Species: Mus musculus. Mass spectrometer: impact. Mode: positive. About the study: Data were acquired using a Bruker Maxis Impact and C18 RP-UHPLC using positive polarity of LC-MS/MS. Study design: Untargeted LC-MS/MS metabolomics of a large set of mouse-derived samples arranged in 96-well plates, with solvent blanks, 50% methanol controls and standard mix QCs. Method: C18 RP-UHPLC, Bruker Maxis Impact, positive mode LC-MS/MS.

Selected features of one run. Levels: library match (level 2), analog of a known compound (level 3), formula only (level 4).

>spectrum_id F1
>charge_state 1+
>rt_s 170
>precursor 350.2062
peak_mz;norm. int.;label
72.080;40;C4H10N+
86.095;148;C5H12N+
110.070;85;C5H8N3+
120.079;999;
121.083;84;
136.072;77;
159.111;141;C7H15N2O2+
166.084;112;C9H12NO2+
203.139;36;
233.162;99;C14H21N2O+
Interpretation: C18H28N3O4+; most likely C18H27N3O4 as [M+H]+. No structure assigned. Estimated probability 0.99.
Ranked candidates for C18H27N3O4 [M+H]+: Phe-Leu-Ala, CC(C)CC(NC(=O)C(N)Cc1ccccc1)C(=O)NC(C)C(=O)O: 0.14; Phe-Ala-Ile, CCC(C)C(NC(=O)C(C)NC(=O)C(N)Cc1ccccc1)C(=O)O: 0.07; Phe-Ile-Ala, CCC(C)C(NC(=O)C(N)Cc1ccccc1)C(=O)NC(C)C(=O)O: 0.06; other: 0.73

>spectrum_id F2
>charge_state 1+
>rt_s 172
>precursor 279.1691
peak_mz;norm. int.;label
86.096;999;C5H12N+
87.098;84;
110.070;67;
120.079;609;
130.064;72;
132.077;66;
143.119;50;
159.091;160;C10H11N2+
166.086;75;
170.057;89;
Interpretation: Formula C15H22N2O3, ion [M+H]+. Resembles H-Leu-Phe-OH (CC(C)CC(N)C(=O)NC(Cc1ccccc1)C(=O)O) but not peak for peak; possibly an isomer. (Carboxylic acids and derivatives)

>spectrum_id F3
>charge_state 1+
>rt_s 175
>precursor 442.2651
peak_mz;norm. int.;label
70.065;163;C4H8N+
86.095;155;C5H12N+
127.085;200;C6H11N2O+
141.100;235;C7H13N2O+
169.095;136;C8H13N2O2+
186.122;544;C8H16N3O2+
200.139;108;
215.137;283;C10H19N2O3+
229.153;999;C11H21N2O3+
230.156;163;
Interpretation: C20H36N5O6+; most likely C20H35N5O6 as [M+H]+. No structure assigned. Estimated probability 0.90.
Ranked candidates for C20H35N5O6 [M+H]+: CCC(C)C(NC(=O)C1CCCN1C(=O)C(NC(=O)C(N)CC(N)=O)C(C)C)C(=O)O (in silico): 0.07; CC(C)CC(NC(=O)C1CCCN1C(=O)C(NC(=O)C(N)CC(N)=O)C(C)C)C(=O)O (in silico): 0.05; other: 0.88
